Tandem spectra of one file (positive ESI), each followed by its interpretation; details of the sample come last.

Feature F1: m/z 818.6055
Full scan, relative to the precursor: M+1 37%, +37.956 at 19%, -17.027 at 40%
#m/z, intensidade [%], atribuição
60.0816, 7.0, C3H10N+
71.0737, 3.8, 
86.0970, 29.7, C5H12N+
98.9845, 4.3, H4O4P+
124.9998, 21.4, C2H6O4P+
184.0730, 100.0, C5H15NO4P+
Level 3: PC O-40:7 | C48H84NO7P | [M+H]+. Only the total of carbons and double bonds is known. RT = 8.5 min Collision energy 40.

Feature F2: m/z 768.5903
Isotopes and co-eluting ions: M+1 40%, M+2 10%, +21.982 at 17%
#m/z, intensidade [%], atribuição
60.0816, 6.2, C3H10N+
71.0737, 3.7, 
86.0970, 28.6, C5H12N+
98.9846, 3.4, 
104.1073, 2.1, 
124.9999, 21.0, C2H6O4P+
184.0731, 100.0, C5H15NO4P+
[M+H]+ of PC O-36:4, C44H82NO7P (rule-based lipid annotation). RT = 8.4 min Collision energy 40.

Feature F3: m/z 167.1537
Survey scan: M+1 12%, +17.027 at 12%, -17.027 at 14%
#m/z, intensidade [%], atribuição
84.9603, 3.6, 
98.0969, 2.0, C6H12N+
111.0918, 1.2, C6H11N2+
122.0963, 1.3, C8H12N+
125.0709, 2.9, 
125.1074, 5.6, C7H13N2+
126.1278, 2.4, C8H16N+
138.1150, 2.7, 
139.1228, 6.3, C8H15N2+
167.1541, 100.0, precursor
The ion is C10H19N2+. Confidence 0.99. RT = 8.5 min Collision energy 40.

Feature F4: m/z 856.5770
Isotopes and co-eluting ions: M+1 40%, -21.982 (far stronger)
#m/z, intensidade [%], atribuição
67.0550, 13.8, C5H7+
71.0737, 16.6, 
79.0548, 10.0, C6H7+
81.0704, 9.9, C6H9+
86.0970, 69.9, C5H12N+
91.0547, 17.5, C7H7+
146.9816, 52.5, C2H5NaO4P+
673.5164, 100.0, 
797.5063, 59.5, 
856.5792, 37.6, precursor
C48H84NNaO8P+; most likely C48H84NO8P as [M+Na]+. No structure assigned. Class: Glycerophospholipids. Confidence 0.92. RT = 8.4 min Collision energy 40.

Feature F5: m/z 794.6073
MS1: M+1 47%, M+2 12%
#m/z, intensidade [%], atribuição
60.0816, 6.0, C3H10N+
71.0737, 4.0, 
86.0970, 29.0, C5H12N+
98.9845, 4.0, 
104.1073, 2.1, 
124.9999, 21.3, C2H6O4P+
184.0731, 100.0, C5H15NO4P+
185.0765, 4.1, 
653.5399, 4.4, 
794.6060, 2.0, precursor
Level 3: PC O-38:5 | C46H84NO7P | [M+H]+. RT = 8.6 min Collision energy 40.

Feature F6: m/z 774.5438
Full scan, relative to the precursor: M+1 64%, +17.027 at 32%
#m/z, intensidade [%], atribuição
67.0550, 24.4, C5H7+
79.0549, 27.9, C6H7+
81.0704, 17.8, C6H9+
91.0547, 27.3, C7H7+
93.0703, 18.4, C7H9+
95.0859, 13.1, C7H11+
105.0703, 14.6, C8H9+
184.0730, 26.5, C5H15NO4P+
385.2728, 100.0, 
390.2763, 30.7, C20H41NO4P+
The ion is C45H77NO7P+. Class: Glycerophospholipids. Confidence 0.94. RT = 8.5 min Collision energy 40.

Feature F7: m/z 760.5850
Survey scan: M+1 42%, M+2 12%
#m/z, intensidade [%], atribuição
60.0816, 5.8, C3H10N+
71.0737, 3.4, 
86.0970, 28.0, C5H12N+
98.9845, 3.6, 
124.9998, 20.0, C2H6O4P+
184.0731, 100.0, C5H15NO4P+
760.5844, 2.4, precursor
[M+H]+ of PC 34:1, C42H82NO8P (rule-based lipid annotation). RT = 8.6 min Collision energy 40.

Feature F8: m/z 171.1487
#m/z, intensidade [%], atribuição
55.0551, 6.0, C4H7+
72.0451, 13.6, C3H6NO+
72.0815, 7.1, C4H10N+
83.0862, 3.5, 
89.0715, 10.4, C3H9N2O+
100.1125, 100.0, C6H14N+
128.1432, 4.7, C8H18N+
171.1489, 14.9, precursor
C9H19N2O+; most likely C9H18N2O as [M+H]+. No structure assigned. Confidence 0.93. RT = 8.4 min Collision energy 40.
Structure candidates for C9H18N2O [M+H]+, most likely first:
3-amino-N-cyclohexylpropanamide, NCCC(=O)NC1CCCCC1 0.04
1-Cyclohexyl-3-ethylurea, CCNC(=O)NC1CCCCC1 0.04
2-amino-N-cyclohexylpropanamide, CC(N)C(=O)NC1CCCCC1 0.03
not listed 0.89

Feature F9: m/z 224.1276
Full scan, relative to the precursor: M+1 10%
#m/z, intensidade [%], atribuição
53.0393, 5.5, C4H5+
58.0660, 14.3, C3H8N+
60.0816, 8.1, C3H10N+
79.0549, 20.8, C6H7+
91.0546, 14.7, C7H7+
93.0703, 61.9, C7H9+
119.0492, 6.7, C8H7O+
121.0649, 25.6, C8H9O+
165.0544, 39.8, C9H9O3+
224.1277, 100.0, precursor
The ion is C12H18NO3+. Confidence 1.00. RT = 8.5 min Collision energy 40.
Structure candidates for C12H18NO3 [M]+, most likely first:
tyrosine betaine, C[N+](C)(C)C(Cc1ccc(O)cc1)C(=O)O 0.10
C[N+](C)(C)CC(OC(=O)O)c1ccccc1 (in silico) 0.05
not listed 0.85

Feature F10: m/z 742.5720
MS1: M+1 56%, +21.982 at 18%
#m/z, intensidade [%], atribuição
60.0817, 5.1, C3H10N+
71.0736, 2.6, 
86.0970, 29.4, C5H12N+
98.9846, 3.8, 
124.9998, 18.9, C2H6O4P+
184.0730, 100.0, C5H15NO4P+
601.5192, 6.5, C39H69O4+
[M+H]+ of PC O-34:3, C42H80NO7P (rule-based lipid annotation). Sum composition; the individual chains are not resolved. RT = 8.5 min Collision energy 40.

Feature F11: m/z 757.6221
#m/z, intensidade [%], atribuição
60.0815, 5.3, C3H10N+
71.0735, 4.0, 
86.0970, 30.4, C5H12N+
98.9846, 2.6, 
104.1070, 2.7, 
124.9998, 19.2, C2H6O4P+
184.0731, 100.0, C5H15NO4P+
616.5252, 2.1, 
Lipid: SM 38:2;O2 (C43H85N2O6P, [M+H]+). RT = 8.5 min Collision energy 40.

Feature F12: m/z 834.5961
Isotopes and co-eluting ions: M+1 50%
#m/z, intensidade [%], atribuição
60.0816, 5.5, C3H10N+
71.0736, 4.1, 
86.0970, 28.3, C5H12N+
98.9846, 4.6, H4O4P+
124.9998, 20.8, C2H6O4P+
184.0730, 100.0, C5H15NO4P+
834.6000, 2.6, precursor
Level 3: PC 40:6 | C48H84NO8P | [M+H]+. RT = 8.5 min Collision energy 40.

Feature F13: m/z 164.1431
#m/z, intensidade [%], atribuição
65.0127, 1.8, 
135.1044, 4.5, C9H13N+•
148.1124, 3.2, C10H14N+
149.1198, 8.6, C10H15N+•
164.1432, 100.0, precursor
The ion is C11H18N+. Confidence 0.99. RT = 8.5 min Collision energy 40.

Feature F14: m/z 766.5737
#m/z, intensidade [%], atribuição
57.0708, 8.2, C4H9+
67.0550, 10.6, C5H7+
79.0549, 7.4, C6H7+
81.0705, 8.5, C6H9+
86.0970, 30.2, C5H12N+
91.0547, 11.5, C7H7+
95.0861, 7.6, C7H11+
124.9999, 20.3, C2H6O4P+
184.0731, 100.0, C5H15NO4P+
625.5179, 39.5, 
The ion is C44H81NO7P+. Class: Glycerophospholipids. Confidence 0.99. RT = 8.4 min Collision energy 40.

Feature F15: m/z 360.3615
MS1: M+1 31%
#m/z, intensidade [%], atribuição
58.0660, 25.8, C3H8N+
91.0547, 59.2, C7H7+
117.0701, 4.6, C9H9+
119.0857, 78.4, C9H11+
240.2679, 7.0, 
268.2993, 12.9, C18H38N+
360.3617, 100.0, precursor
The ion is C25H46N+. Class: Benzene and substituted derivatives. Confidence 1.00. RT = 8.5 min Collision energy 40.

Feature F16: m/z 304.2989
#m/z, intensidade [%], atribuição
58.0660, 31.8, C3H8N+
91.0547, 93.9, C7H7+
181.8447, 4.1, 
212.2365, 24.1, 
213.0502, 4.4, 
235.8513, 3.8, 
235.8749, 3.8, 
304.2994, 100.0, precursor
Benzododecinium, CCCCCCCCCCCC[N+](C)(C)Cc1ccccc1 or a close isomer (C21H38N, [M]+). Class: Benzene and substituted derivatives. Confidence 0.97. RT = 8.4 min Collision energy 40.
Structure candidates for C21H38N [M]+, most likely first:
Benzododecinium, CCCCCCCCCCCC[N+](C)(C)Cc1ccccc1 0.97
not listed 0.03

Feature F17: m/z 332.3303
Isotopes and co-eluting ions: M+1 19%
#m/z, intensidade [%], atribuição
58.0660, 23.3, C3H8N+
91.0547, 58.1, C7H7+
117.0700, 4.4, C9H9+
119.0857, 85.0, C9H11+
212.2368, 6.9, C14H30N+
240.2682, 11.9, C16H34N+
332.3305, 100.0, precursor
Tentative composition C23H42N+. Confidence 0.79. RT = 8.4 min Collision energy 40.

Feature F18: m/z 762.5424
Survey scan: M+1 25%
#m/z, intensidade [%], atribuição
67.0550, 25.0, C5H7+
79.0549, 29.8, C6H7+
81.0705, 19.8, C6H9+
86.0970, 13.9, C5H12N+
91.0548, 27.4, C7H7+
93.0703, 17.7, C7H9+
95.0859, 11.4, C7H11+
184.0730, 45.0, C5H15NO4P+
378.2758, 31.1, C19H41NO4P+
385.2730, 100.0, 
The ion is C44H77NO7P+. Class: Glycerophospholipids. Confidence 0.96. RT = 8.4 min Collision energy 40.

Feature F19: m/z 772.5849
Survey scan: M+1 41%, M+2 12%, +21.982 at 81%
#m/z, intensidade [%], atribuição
60.0816, 6.1, C3H10N+
71.0737, 3.5, 
86.0970, 28.0, C5H12N+
98.9846, 3.5, 
124.9999, 19.6, C2H6O4P+
184.0731, 100.0, C5H15NO4P+
772.5956, 2.3, precursor
The ion is C43H83NO8P+. Class: Glycerophospholipids. Confidence 0.99. RT = 8.5 min Collision energy 40.

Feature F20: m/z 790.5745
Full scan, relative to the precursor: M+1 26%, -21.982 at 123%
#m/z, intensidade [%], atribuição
60.0817, 5.9, C3H10N+
71.0737, 3.9, 
86.0970, 28.7, C5H12N+
98.9845, 4.4, H4O4P+
104.1071, 2.2, 
124.9999, 21.1, C2H6O4P+
184.0731, 100.0, C5H15NO4P+
649.5196, 3.4, 
[M+H]+ of PC O-38:7, C46H80NO7P. Confidence 0.95. RT = 8.6 min Collision energy 40.

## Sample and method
Sample origin: Mus musculus
MS platform: Thermo Q Exactive Plus Orbitrap
Sample: material: heart; time: 3 days post-surgery; genotype: Fgf21 floxed control (wild type); method: positive ion mode, reversed phase C18; treatment: transverse aortic constriction; surgery: TAC
Project: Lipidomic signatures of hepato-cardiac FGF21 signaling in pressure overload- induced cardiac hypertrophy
